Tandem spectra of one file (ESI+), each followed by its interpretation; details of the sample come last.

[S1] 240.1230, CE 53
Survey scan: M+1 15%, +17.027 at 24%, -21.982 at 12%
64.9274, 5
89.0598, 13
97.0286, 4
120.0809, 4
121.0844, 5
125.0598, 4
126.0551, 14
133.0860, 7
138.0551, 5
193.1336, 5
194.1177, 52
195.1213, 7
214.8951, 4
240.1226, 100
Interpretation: C12H18NO4+; most likely C12H17NO4 as [M+H]+. No structure assigned. Class: Carboxylic acids and derivatives. (p = 0.99). RT 4.4 min.
Peak formulas, by exact mass: 89.0598 = C4H9O2+ (loss of C8H9NO2); 97.0286 = C5H5O2+ (loss of C7H13NO2); 120.0809 = C8H10N+ (loss of C4H8O4); 125.0598 = C7H9O2+ (loss of C5H9NO2); 126.0551 = C6H8NO2+ (loss of C6H10O2); 133.0860 = C6H13O3+ (loss of C6H5NO); 138.0551 = C7H8NO2+ (loss of C5H10O2); 194.1177 = C11H16NO2+ (loss of CH2O2); 240.1226 = C12H18NO4+ precursor

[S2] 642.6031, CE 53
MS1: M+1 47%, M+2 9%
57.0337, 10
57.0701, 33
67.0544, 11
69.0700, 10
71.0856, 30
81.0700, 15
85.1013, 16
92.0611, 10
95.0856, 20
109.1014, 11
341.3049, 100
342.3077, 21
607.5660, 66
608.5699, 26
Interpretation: [M+NH4]+ of DG 18:0_18:0, C39H76O5 (rule-based lipid annotation). RT 5.1 min.
Peak formulas, by exact mass: 57.0337 = C3H5O+; 57.0701 = C4H9+; 67.0544 = C5H7+; 69.0700 = C5H9+; 71.0856 = C5H11+; 81.0700 = C6H9+; 85.1013 = C6H13+; 95.0856 = C7H11+; 109.1014 = C8H13+; 341.3049 = C21H41O3+; 607.5660 = C39H75O4+ (loss of H2O + NH3)

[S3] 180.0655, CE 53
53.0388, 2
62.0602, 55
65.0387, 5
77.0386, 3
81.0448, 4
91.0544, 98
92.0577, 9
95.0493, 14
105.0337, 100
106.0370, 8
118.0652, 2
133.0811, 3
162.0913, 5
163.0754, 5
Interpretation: Ion formula C9H10NO3+; adduct and structure open. (p = 1.00). RT 5.4 min.
Peak formulas, by exact mass: 65.0387 = C5H5+ (loss of C4H5NO3); 91.0544 = C7H7+ (loss of C2H3NO3); 95.0493 = C6H7O+ (loss of C3H3NO2); 105.0337 = C7H5O+ (loss of C2H5NO2)

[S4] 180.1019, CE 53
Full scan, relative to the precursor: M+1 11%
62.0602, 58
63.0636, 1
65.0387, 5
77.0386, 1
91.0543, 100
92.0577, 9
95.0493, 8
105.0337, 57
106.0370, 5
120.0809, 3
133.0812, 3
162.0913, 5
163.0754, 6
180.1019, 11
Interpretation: C10H14NO2+; most likely C10H13NO2 as [M+H]+. No structure assigned. Class: Benzene and substituted derivatives. (p = 0.96). RT 5.1 min.
Structure candidates for C10H13NO2 [M+H]+, most likely first: 2-aminoethyl 2-phenylacetate, NCCOC(=O)Cc1ccccc1 43%; N-(2-hydroxyethyl)-2-phenylacetamide, O=C(Cc1ccccc1)NCCO 5%; something else 52%
Peak formulas, by exact mass: 62.0602 = C2H8NO+ (loss of C8H6O); 65.0387 = C5H5+ (loss of C5H9NO2); 91.0543 = C7H7+ (loss of C3H7NO2); 95.0493 = C6H7O+ (loss of C4H7NO); 105.0337 = C7H5O+ (loss of C3H9NO); 162.0913 = C10H12NO+ (loss of H2O); 163.0754 = C10H11O2+ (loss of NH3); 180.1019 = C10H14NO2+ precursor

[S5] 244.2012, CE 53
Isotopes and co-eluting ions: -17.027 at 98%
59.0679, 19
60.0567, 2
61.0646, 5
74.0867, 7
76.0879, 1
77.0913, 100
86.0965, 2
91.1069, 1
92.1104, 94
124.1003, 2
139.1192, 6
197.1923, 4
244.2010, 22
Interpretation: Not annotated. RT 4.4 min.

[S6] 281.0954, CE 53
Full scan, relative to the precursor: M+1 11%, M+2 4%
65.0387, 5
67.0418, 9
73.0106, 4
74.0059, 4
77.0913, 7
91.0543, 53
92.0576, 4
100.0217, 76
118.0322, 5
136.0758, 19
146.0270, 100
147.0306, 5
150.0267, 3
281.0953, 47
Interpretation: Level 3: related to the [M+H]+ ion of Phenylacetylglutamine, NC(=O)CCC(NC(=O)Cc1ccccc1)C(=O)O, with +S -O (+15.9772 Da). (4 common, 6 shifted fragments) Ion C13H17N2O3S+, neutral C13H16N2O3S. Treat the relationship as a lead only. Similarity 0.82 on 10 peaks. RT 4.4 min.
Peak formulas, by exact mass: 91.0543 = C7H7+ (loss of C6H10N2O3S); 100.0217 = C4H6NS+ (loss of C9H11NO3); 118.0322 = C4H8NOS+ (loss of C9H9NO2); 136.0758 = C8H10NO+ (loss of C5H7NO2S); 146.0270 = C5H8NO2S+ (loss of C8H9NO); 281.0953 = C13H17N2O3S+ precursor

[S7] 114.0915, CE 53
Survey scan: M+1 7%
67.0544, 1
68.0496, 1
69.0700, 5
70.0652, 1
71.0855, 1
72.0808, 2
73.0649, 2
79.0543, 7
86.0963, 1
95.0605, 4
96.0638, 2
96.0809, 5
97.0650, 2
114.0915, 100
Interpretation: Ion formula C6H12NO+; adduct and structure open. Possibly formed in the source. (p = 1.00). RT 4.5 min.
Peak formulas, by exact mass: 67.0544 = C5H7+ (loss of CH5NO); 68.0496 = C4H6N+ (loss of C2H6O); 69.0700 = C5H9+ (loss of CH3NO); 70.0652 = C4H8N+ (loss of C2H4O); 71.0855 = C5H11+ (loss of HNCO); 72.0808 = C4H10N+ (loss of C2H2O); 73.0649 = C4H9O+ (loss of C2H3N); 79.0543 = C6H7+ (loss of H2O + NH3); 86.0963 = C5H12N+ (loss of CO); 96.0809 = C6H10N+ (loss of H2O); 97.0650 = C6H9O+ (loss of NH3); 114.0915 = C6H12NO+ precursor

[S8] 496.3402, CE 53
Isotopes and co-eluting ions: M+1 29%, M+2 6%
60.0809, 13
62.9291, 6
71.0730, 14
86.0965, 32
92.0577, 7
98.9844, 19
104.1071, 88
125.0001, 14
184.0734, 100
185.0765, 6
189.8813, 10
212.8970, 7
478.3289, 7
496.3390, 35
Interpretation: Ion formula C24H51NO7P+; adduct and structure open. Class: Glycerophospholipids. (p = 1.00). RT 5.4 min.
Peak formulas, by exact mass: 60.0809 = C3H10N+; 86.0965 = C5H12N+; 98.9844 = H4O4P+; 104.1071 = C5H14NO+; 125.0001 = C2H6O4P+; 184.0734 = C5H15NO4P+; 478.3289 = C24H49NO6P+ (loss of H2O); 496.3390 = C24H51NO7P+ precursor

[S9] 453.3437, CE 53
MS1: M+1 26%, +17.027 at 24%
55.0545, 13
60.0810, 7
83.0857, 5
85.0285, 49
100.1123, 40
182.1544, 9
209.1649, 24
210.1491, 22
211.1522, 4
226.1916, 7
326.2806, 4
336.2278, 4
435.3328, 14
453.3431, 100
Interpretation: Ion formula C24H45N4O4+; adduct and structure open. Class: Lactams. (p = 0.99). RT 5.0 min.
Peak formulas, by exact mass: 55.0545 = C4H7+; 60.0810 = C3H10N+; 83.0857 = C6H11+; 85.0285 = C4H5O2+; 100.1123 = C6H14N+; 182.1544 = C11H20NO+; 209.1649 = C12H21N2O+; 210.1491 = C12H20NO2+; 226.1916 = C12H24N3O+; 326.2806 = C18H36N3O2+ (loss of C6H9NO2); 336.2278 = C18H30N3O3+ (loss of C6H15NO); 435.3328 = C24H43N4O3+ (loss of H2O); 453.3431 = C24H45N4O4+ precursor

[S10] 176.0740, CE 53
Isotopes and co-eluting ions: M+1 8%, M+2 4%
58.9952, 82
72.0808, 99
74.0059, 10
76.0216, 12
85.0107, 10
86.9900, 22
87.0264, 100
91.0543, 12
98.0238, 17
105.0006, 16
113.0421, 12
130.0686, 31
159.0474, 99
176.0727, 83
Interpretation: Ion formula C7H14NO2S+; adduct and structure open. Class: Carboxylic acids and derivatives. (p = 1.00). RT 4.4 min.
Peak formulas, by exact mass: 58.9952 = C2H3S+ (loss of C5H11NO2); 72.0808 = C4H10N+ (loss of C3H4O2S); 74.0059 = C2H4NS+ (loss of C5H10O2); 76.0216 = C2H6NS+ (loss of C5H8O2); 85.0107 = C4H5S+ (loss of C3H9NO2); 86.9900 = C3H3OS+ (loss of C4H11NO); 87.0264 = C4H7S+ (loss of C3H7NO2); 91.0543 = C7H7+ (loss of H7NO2S); 98.0238 = C4H4NO2+ (loss of C3H10S); 105.0006 = C3H5O2S+ (loss of C4H9N); 113.0421 = C6H9S+ (loss of CH5NO2); 130.0686 = C6H12NS+ (loss of CH2O2); 159.0474 = C7H11O2S+ (loss of NH3); 176.0727 = C7H14NO2S+ precursor

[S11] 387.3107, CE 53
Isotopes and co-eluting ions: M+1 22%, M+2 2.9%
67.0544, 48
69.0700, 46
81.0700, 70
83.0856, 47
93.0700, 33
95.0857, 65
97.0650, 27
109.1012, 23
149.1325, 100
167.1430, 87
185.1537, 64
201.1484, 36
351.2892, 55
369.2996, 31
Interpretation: C22H43O5+; most likely C22H42O5 as [M+H]+. No structure assigned. (p = 0.87). RT 4.7 min.
Peak formulas, by exact mass: 67.0544 = C5H7+; 69.0700 = C5H9+; 81.0700 = C6H9+; 83.0856 = C6H11+; 93.0700 = C7H9+; 95.0857 = C7H11+; 97.0650 = C6H9O+; 109.1012 = C8H13+; 149.1325 = C11H17+; 167.1430 = C11H19O+; 185.1537 = C11H21O2+; 201.1484 = C11H21O3+ (loss of C11H22O2); 351.2892 = C22H39O3+ (loss of 2 H2O); 369.2996 = C22H41O4+ (loss of H2O)

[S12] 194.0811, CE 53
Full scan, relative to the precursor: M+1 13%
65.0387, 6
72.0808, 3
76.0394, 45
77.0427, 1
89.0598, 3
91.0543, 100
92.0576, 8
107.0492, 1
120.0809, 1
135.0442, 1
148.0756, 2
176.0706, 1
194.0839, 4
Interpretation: Neutral formula C10H11NO3 ([M+H]+); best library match Phenylacetylglycine, SMILES O=C(O)CN=C(O)Cc1ccccc1. (Organic acids and derivatives > Carboxylic acids and derivatives). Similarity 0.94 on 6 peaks. RT 5.2 min.
Peak formulas, by exact mass: 76.0394 = C2H6NO2+ (loss of C8H6O); 91.0543 = C7H7+ benzyl/tropylium; 120.0809 = C8H10N+ (loss of C2H2O3); 176.0706 = C10H10NO2+ (loss of H2O)

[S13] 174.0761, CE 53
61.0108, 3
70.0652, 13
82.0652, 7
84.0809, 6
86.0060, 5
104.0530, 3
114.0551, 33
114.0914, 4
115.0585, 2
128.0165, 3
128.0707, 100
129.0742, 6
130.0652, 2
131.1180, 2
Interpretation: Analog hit: 3-hydroxypropionyl proline | O=C(O)C1CCCN1C(=O)CCO | [M+H]+ | delta -14.0157 | -CH2. 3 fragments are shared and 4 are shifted. Ion C7H12NO4+, neutral C7H11NO4. Suggests one CH2 fewer (demethylated form or lower homolog). Treat the relationship as a lead only. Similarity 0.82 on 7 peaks. RT 5.1 min.
Peak formulas, by exact mass: 70.0652 = C4H8N+ (loss of C3H4O4); 84.0809 = C5H10N+ (loss of C2H2O4); 114.0551 = C5H8NO2+ (loss of C2H4O2); 128.0707 = C6H10NO2+ (loss of CH2O2)

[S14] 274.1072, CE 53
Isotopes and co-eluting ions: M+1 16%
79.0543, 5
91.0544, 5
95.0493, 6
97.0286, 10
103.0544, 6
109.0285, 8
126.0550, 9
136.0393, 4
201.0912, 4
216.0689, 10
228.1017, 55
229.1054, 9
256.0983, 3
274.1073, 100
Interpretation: C15H16NO4+; most likely C15H15NO4 as [M+H]+. No structure assigned. (p = 0.94). RT 4.5 min.
Structure candidates for C15H15NO4 [M+H]+, most likely first: Cc1cc(O)cc(=O)n1C(Cc1ccccc1)C(=O)O 7%; 2-(3,4-dihydroxyanilino)-3-phenylpropanoic acid, O=C(O)C(Cc1ccccc1)Nc1ccc(O)c(O)c1 5%; CC1=C(C)C(=O)N(C(Cc2ccccc2)C(=O)O)C1=O 3%; something else 85%
Peak formulas, by exact mass: 79.0543 = C6H7+ (loss of C9H9NO4); 91.0544 = C7H7+ (loss of C8H9NO4); 95.0493 = C6H7O+ (loss of C9H9NO3); 97.0286 = C5H5O2+ (loss of C10H11NO2); 103.0544 = C8H7+ (loss of C7H9NO4); 109.0285 = C6H5O2+ (loss of C9H11NO2); 126.0550 = C6H8NO2+ (loss of C9H8O2); 136.0393 = C7H6NO2+ (loss of C8H10O2); 201.0912 = C13H13O2+ (loss of C2H3NO2); 228.1017 = C14H14NO2+ (loss of CH2O2); 274.1073 = C15H16NO4+ precursor

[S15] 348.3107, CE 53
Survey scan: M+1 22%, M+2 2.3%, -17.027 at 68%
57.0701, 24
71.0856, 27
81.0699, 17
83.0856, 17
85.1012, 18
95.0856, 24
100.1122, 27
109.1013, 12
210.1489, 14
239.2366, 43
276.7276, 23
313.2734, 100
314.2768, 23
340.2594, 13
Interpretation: Ion formula C19H42NO4+; adduct and structure open. Class: Glycerolipids. (p = 1.00). RT 4.6 min.
Peak formulas, by exact mass: 57.0701 = C4H9+; 71.0856 = C5H11+; 81.0699 = C6H9+; 83.0856 = C6H11+; 85.1012 = C6H13+; 95.0856 = C7H11+; 109.1013 = C8H13+; 239.2366 = C16H31O+ (loss of C3H11NO3); 313.2734 = C19H37O3+ (loss of H2O + NH3)

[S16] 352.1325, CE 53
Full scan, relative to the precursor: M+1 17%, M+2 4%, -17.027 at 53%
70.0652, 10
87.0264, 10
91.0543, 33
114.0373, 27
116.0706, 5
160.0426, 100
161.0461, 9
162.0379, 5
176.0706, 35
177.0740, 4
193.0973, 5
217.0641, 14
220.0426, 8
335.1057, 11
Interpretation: Ion formula C16H22N3O4S+; adduct and structure open. Class: Peptidomimetics. (p = 1.00). RT 4.5 min.
Peak formulas, by exact mass: 70.0652 = C4H8N+; 87.0264 = C4H7S+; 91.0543 = C7H7+; 114.0373 = C5H8NS+; 116.0706 = C5H10NO2+; 160.0426 = C6H10NO2S+ (loss of C10H12N2O2); 162.0379 = C9H8NS+ (loss of C7H14N2O4); 176.0706 = C10H10NO2+ (loss of C6H12N2O2S); 193.0973 = C10H13N2O2+ (loss of C6H9NO2S); 217.0641 = C8H13N2O3S+ (loss of C8H9NO); 220.0426 = C11H10NO2S+ (loss of C5H12N2O2); 335.1057 = C16H19N2O4S+ (loss of NH3)

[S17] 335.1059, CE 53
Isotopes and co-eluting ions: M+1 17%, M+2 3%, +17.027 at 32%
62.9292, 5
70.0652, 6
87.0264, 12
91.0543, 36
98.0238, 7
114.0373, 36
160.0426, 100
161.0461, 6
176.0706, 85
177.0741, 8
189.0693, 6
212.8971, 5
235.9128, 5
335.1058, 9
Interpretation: Level 2: Penicillin G | C16H18N2O4S | [M+H]+ | S1C2C(NC(=O)Cc3ccccc3)C(=O)N2C(C(=O)O)C1(C)C. Compound class: Carboxylic acids and derivatives. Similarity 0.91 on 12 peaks. RT 5.1 min.
Peak formulas, by exact mass: 70.0652 = C4H8N+; 87.0264 = C4H7S+; 91.0543 = C7H7+ benzyl/tropylium; 98.0238 = C4H4NO2+; 114.0373 = C5H8NS+; 160.0426 = C6H10NO2S+ (loss of C10H9NO2); 176.0706 = C10H10NO2+ (loss of C6H9NO2S); 335.1058 = C16H19N2O4S+ precursor

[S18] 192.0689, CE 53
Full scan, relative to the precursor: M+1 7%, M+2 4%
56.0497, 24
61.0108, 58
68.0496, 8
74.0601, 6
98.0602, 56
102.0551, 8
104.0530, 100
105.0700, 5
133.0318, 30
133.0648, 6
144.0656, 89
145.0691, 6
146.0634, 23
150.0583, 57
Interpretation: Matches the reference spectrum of N-acetyl-dl-methionine. Formula C7H13NO3S, ion [M+H]+, structure CSCCC(NC(C)=O)C(=O)O. Ambiguous: CCCC(=O)NC(CS)C(=O)O fits too. Compound class: Carboxylic acids and derivatives. RT 4.6 min.
Peak formulas, by exact mass: 56.0497 = C3H6N+ (loss of C4H8O3S); 61.0108 = C2H5S+ (loss of C5H9NO3); 98.0602 = C5H8NO+ (loss of C2H6O2S); 102.0551 = C4H8NO2+ (loss of C3H6OS); 104.0530 = C4H10NS+ (loss of C3H4O3); 133.0318 = C5H9O2S+ (loss of C2H5NO); 144.0656 = C6H10NO3+ (loss of CH4S); 146.0634 = C6H12NOS+ (loss of CH2O2); 150.0583 = C5H12NO2S+ (loss of C2H2O)

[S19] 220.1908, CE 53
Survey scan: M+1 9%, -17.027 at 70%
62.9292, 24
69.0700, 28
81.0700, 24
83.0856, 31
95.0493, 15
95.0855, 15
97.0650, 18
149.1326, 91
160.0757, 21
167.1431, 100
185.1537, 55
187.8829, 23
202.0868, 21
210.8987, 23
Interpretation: C11H26NO3+; most likely C11H22O3 as [M+NH4]+. No structure assigned. (p = 0.98). RT 4.6 min.
Structure candidates for C11H22O3 [M+NH4]+, most likely first: 10-hydroxyundecanoic acid, CC(O)CCCCCCCCC(=O)O 11%; 11-hydroxyundecanoic acid, O=C(O)CCCCCCCCCCO 4%; 5-hydroxyundecanoic acid, CCCCCCC(O)CCCC(=O)O 3%; something else 82%
Peak formulas, by exact mass: 69.0700 = C5H9+ (loss of C6H17NO3); 81.0700 = C6H9+ (loss of C5H17NO3); 83.0856 = C6H11+ (loss of C5H15NO3); 95.0493 = C6H7O+ (loss of C5H19NO2); 95.0855 = C7H11+ (loss of C4H15NO3); 97.0650 = C6H9O+ (loss of C5H17NO2); 149.1326 = C11H17+ (loss of H9NO3); 167.1431 = C11H19O+ (loss of 2 H2O + NH3); 185.1537 = C11H21O2+ (loss of H2O + NH3)

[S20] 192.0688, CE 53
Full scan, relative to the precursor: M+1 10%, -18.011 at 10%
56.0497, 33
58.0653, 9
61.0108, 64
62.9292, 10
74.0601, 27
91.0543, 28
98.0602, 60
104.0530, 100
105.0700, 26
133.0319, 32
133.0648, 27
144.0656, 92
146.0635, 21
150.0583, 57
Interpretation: Formula C7H13NO3S, ion [M+H]+. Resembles N-acetyl-dl-methionine (CSCCC(NC(C)=O)C(=O)O) but not peak for peak; possibly an isomer. Ambiguous: CCCC(=O)NC(CS)C(=O)O fits too. Belongs to Organic acids and derivatives / Carboxylic acids and derivatives. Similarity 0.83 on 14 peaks. RT 5.2 min.
Peak formulas, by exact mass: 56.0497 = C3H6N+ (loss of C4H8O3S); 61.0108 = C2H5S+ (loss of C5H9NO3); 74.0601 = C3H8NO+ (loss of C4H6O2S); 98.0602 = C5H8NO+ (loss of C2H6O2S); 104.0530 = C4H10NS+ (loss of C3H4O3); 133.0319 = C5H9O2S+ (loss of C2H5NO); 144.0656 = C6H10NO3+ (loss of CH4S); 146.0635 = C6H12NOS+ (loss of CH2O2); 150.0583 = C5H12NO2S+ (loss of C2H2O)

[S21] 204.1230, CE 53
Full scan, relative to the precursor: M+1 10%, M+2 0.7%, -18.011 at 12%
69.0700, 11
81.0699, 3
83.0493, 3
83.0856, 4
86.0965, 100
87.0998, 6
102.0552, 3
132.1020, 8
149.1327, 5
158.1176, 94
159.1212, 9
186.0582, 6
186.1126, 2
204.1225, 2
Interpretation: Ion formula C9H18NO4+; adduct and structure open. Class: Carboxylic acids and derivatives. (p = 1.00). RT 4.5 min.
Peak formulas, by exact mass: 69.0700 = C5H9+ (loss of C4H9NO4); 86.0965 = C5H12N+ (loss of C4H6O4); 132.1020 = C6H14NO2+ (loss of C3H4O2); 158.1176 = C8H16NO2+ (loss of CH2O2); 204.1225 = C9H18NO4+ precursor

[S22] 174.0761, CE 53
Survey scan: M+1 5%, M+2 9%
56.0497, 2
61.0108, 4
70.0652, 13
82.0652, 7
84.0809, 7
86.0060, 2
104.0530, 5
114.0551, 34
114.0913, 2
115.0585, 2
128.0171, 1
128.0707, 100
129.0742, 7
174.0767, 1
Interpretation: C7H12NO4+; most likely C7H11NO4 as [M+H]+. No structure assigned. (p = 0.86). RT 4.8 min.
Peak formulas, by exact mass: 70.0652 = C4H8N+ (loss of C3H4O4); 82.0652 = C5H8N+ (loss of C2H4O4); 84.0809 = C5H10N+ (loss of C2H2O4); 114.0551 = C5H8NO2+ (loss of C2H4O2); 128.0707 = C6H10NO2+ (loss of CH2O2); 174.0767 = C7H12NO4+ precursor

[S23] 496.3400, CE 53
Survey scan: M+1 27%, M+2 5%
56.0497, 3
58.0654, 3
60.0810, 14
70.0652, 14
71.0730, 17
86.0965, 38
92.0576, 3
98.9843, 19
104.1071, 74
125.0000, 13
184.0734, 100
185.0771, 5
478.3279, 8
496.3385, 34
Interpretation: LPC 16:0, C24H50NO7P, [M+H]+; lysophosphatidylcholine by its class-specific fragments. RT 4.5 min.
Peak formulas, by exact mass: 60.0810 = C3H10N+; 70.0652 = C4H8N+; 86.0965 = C5H12N+; 98.9843 = H4O4P+; 104.1071 = C5H14NO+; 125.0000 = C2H6O4P+; 184.0734 = C5H15NO4P+; 496.3385 = C24H51NO7P+ precursor

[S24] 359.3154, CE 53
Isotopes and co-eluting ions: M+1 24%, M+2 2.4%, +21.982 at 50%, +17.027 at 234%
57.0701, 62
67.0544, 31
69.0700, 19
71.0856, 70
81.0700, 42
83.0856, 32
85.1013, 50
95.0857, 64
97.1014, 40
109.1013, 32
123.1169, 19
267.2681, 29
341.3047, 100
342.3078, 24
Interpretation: C21H43O4+; most likely C21H42O4 as [M+H]+. No structure assigned. Class: Glycerolipids. (p = 0.99). RT 4.6 min.
Peak formulas, by exact mass: 57.0701 = C4H9+; 67.0544 = C5H7+; 69.0700 = C5H9+; 71.0856 = C5H11+; 81.0700 = C6H9+; 83.0856 = C6H11+; 85.1013 = C6H13+; 95.0857 = C7H11+; 97.1014 = C7H13+; 109.1013 = C8H13+; 123.1169 = C9H15+; 267.2681 = C18H35O+ (loss of C3H8O3); 341.3047 = C21H41O3+ (loss of H2O)

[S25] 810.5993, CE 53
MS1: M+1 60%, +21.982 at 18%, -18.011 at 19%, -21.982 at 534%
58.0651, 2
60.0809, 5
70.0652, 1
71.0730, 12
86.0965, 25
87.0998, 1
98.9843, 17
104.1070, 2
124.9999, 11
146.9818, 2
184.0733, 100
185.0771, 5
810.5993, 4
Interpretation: C46H85NO8P+; most likely C46H84NO8P as [M+H]+. No structure assigned. Class: Glycerophospholipids. (p = 0.94). RT 4.8 min.
Peak formulas, by exact mass: 60.0809 = C3H10N+; 86.0965 = C5H12N+; 98.9843 = H4O4P+; 124.9999 = C2H6O4P+; 184.0733 = C5H15NO4P+; 810.5993 = C46H85NO8P+ precursor

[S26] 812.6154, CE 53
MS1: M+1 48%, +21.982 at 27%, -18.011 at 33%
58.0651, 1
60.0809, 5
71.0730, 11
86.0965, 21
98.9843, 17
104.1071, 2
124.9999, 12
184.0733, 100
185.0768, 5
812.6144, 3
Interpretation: [M+H]+ of PC 38:3, C46H86NO8P (rule-based lipid annotation). Only the total of carbons and double bonds is known. RT 4.7 min.
Peak formulas, by exact mass: 60.0809 = C3H10N+; 86.0965 = C5H12N+; 98.9843 = H4O4P+; 124.9999 = C2H6O4P+; 184.0733 = C5H15NO4P+; 812.6144 = C46H87NO8P+ precursor

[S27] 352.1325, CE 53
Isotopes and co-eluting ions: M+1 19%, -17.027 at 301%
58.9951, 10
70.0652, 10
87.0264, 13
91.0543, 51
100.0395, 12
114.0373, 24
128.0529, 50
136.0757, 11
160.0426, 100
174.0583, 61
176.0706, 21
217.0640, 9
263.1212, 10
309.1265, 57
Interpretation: Ion formula C16H22N3O4S+; adduct and structure open. (p = 0.99). RT 5.4 min.
Peak formulas, by exact mass: 58.9951 = C2H3S+; 70.0652 = C4H8N+; 87.0264 = C4H7S+; 91.0543 = C7H7+; 100.0395 = C4H6NO2+; 114.0373 = C5H8NS+; 128.0529 = C6H10NS+; 136.0757 = C8H10NO+; 160.0426 = C6H10NO2S+ (loss of C10H12N2O2); 174.0583 = C7H12NO2S+ (loss of C9H10N2O2); 176.0706 = C10H10NO2+ (loss of C6H12N2O2S); 217.0640 = C8H13N2O3S+ (loss of C8H9NO); 263.1212 = C14H19N2OS+ (loss of C2H3NO3); 309.1265 = C15H21N2O3S+ (loss of HNCO)

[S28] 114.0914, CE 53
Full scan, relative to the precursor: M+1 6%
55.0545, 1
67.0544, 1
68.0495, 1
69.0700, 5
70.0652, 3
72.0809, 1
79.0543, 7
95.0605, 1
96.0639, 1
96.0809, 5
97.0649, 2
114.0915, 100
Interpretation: Ion formula C6H12NO+; adduct and structure open. (p = 1.00). RT 4.9 min.
Peak formulas, by exact mass: 55.0545 = C4H7+ (loss of C2H5NO); 67.0544 = C5H7+ (loss of CH5NO); 68.0495 = C4H6N+ (loss of C2H6O); 69.0700 = C5H9+ (loss of CH3NO); 70.0652 = C4H8N+ (loss of C2H4O); 72.0809 = C4H10N+ (loss of C2H2O); 79.0543 = C6H7+ (loss of H2O + NH3); 96.0809 = C6H10N+ (loss of H2O); 97.0649 = C6H9O+ (loss of NH3); 114.0915 = C6H12NO+ precursor

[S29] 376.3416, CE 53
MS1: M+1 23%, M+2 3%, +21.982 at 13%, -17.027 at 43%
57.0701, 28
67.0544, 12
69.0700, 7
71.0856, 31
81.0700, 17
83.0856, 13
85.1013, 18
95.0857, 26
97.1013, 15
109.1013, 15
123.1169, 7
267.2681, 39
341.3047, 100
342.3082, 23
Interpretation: [M+NH4]+ of C21H42O4. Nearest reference: MG 18:0; the fit is partial. Class: monoacylglycerol. RT 4.6 min.
Peak formulas, by exact mass: 71.0856 = C5H11+; 81.0700 = C6H9+; 83.0856 = C6H11+; 85.1013 = C6H13+; 95.0857 = C7H11+; 97.1013 = C7H13+; 109.1013 = C8H13+; 123.1169 = C9H15+; 267.2681 = C18H35O+ (loss of C3H11NO3); 341.3047 = C21H41O3+ (loss of H2O + NH3)

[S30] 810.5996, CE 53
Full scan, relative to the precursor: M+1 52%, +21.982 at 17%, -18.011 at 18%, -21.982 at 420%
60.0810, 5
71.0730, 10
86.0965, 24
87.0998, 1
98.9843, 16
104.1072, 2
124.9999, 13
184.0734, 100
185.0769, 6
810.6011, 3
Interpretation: PC 38:4, C46H84NO8P, [M+H]+; phosphatidylcholine by its class-specific fragments. RT 4.4 min.
Peak formulas, by exact mass: 60.0810 = C3H10N+; 86.0965 = C5H12N+; 98.9843 = H4O4P+; 124.9999 = C2H6O4P+; 184.0734 = C5H15NO4P+; 810.6011 = C46H85NO8P+ precursor

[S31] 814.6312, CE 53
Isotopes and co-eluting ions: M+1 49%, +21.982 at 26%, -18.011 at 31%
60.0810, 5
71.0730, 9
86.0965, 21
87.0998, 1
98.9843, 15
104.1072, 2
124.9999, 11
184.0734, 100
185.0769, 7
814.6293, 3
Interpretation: Fragments are those of a phosphatidylcholine. Mass fits PC 38:2, C46H88NO8P, as [M+H]+. RT 4.7 min.
Peak formulas, by exact mass: 60.0810 = C3H10N+; 86.0965 = C5H12N+; 98.9843 = H4O4P+; 124.9999 = C2H6O4P+; 184.0734 = C5H15NO4P+; 814.6293 = C46H89NO8P+ precursor

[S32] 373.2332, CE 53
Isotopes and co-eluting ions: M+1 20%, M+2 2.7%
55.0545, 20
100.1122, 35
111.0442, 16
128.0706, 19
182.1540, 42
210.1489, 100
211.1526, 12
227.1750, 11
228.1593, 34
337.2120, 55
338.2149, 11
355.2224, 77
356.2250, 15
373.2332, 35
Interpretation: Ion formula C18H33N2O6+; adduct and structure open. (p = 0.98). RT 4.7 min.
Peak formulas, by exact mass: 55.0545 = C4H7+; 100.1122 = C6H14N+; 111.0442 = C6H7O2+; 128.0706 = C6H10NO2+; 182.1540 = C11H20NO+ (loss of C7H13NO5); 210.1489 = C12H20NO2+ (loss of C6H13NO4); 227.1750 = C12H23N2O2+ (loss of C6H10O4); 228.1593 = C12H22NO3+ (loss of C6H11NO3); 337.2120 = C18H29N2O4+ (loss of 2 H2O); 355.2224 = C18H31N2O5+ (loss of H2O); 373.2332 = C18H33N2O6+ precursor

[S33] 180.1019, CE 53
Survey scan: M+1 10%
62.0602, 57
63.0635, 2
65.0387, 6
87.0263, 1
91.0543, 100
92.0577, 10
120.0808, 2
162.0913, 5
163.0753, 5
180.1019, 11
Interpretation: C10H14NO2+; most likely C10H13NO2 as [M+H]+. No structure assigned. Class: Benzene and substituted derivatives. (p = 0.99). RT 4.4 min.
Structure candidates for C10H13NO2 [M+H]+, most likely first: 2-aminoethyl 2-phenylacetate, NCCOC(=O)Cc1ccccc1 43%; N-(2-hydroxyethyl)-2-phenylacetamide, O=C(Cc1ccccc1)NCCO 5%; something else 52%
Peak formulas, by exact mass: 62.0602 = C2H8NO+ (loss of C8H6O); 65.0387 = C5H5+ (loss of C5H9NO2); 91.0543 = C7H7+ (loss of C3H7NO2); 162.0913 = C10H12NO+ (loss of H2O); 163.0753 = C10H11O2+ (loss of NH3); 180.1019 = C10H14NO2+ precursor

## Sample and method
Mass spectrometer: Thermo Q Exactive Orbitrap
Run type: pooled QC
Method: MS/MS positive mode
Run details: material: Cultured cells; chromatography: HILIC; SeQuant ZIC-pHILIC (150 x 4.2 mm, 5 um)
Data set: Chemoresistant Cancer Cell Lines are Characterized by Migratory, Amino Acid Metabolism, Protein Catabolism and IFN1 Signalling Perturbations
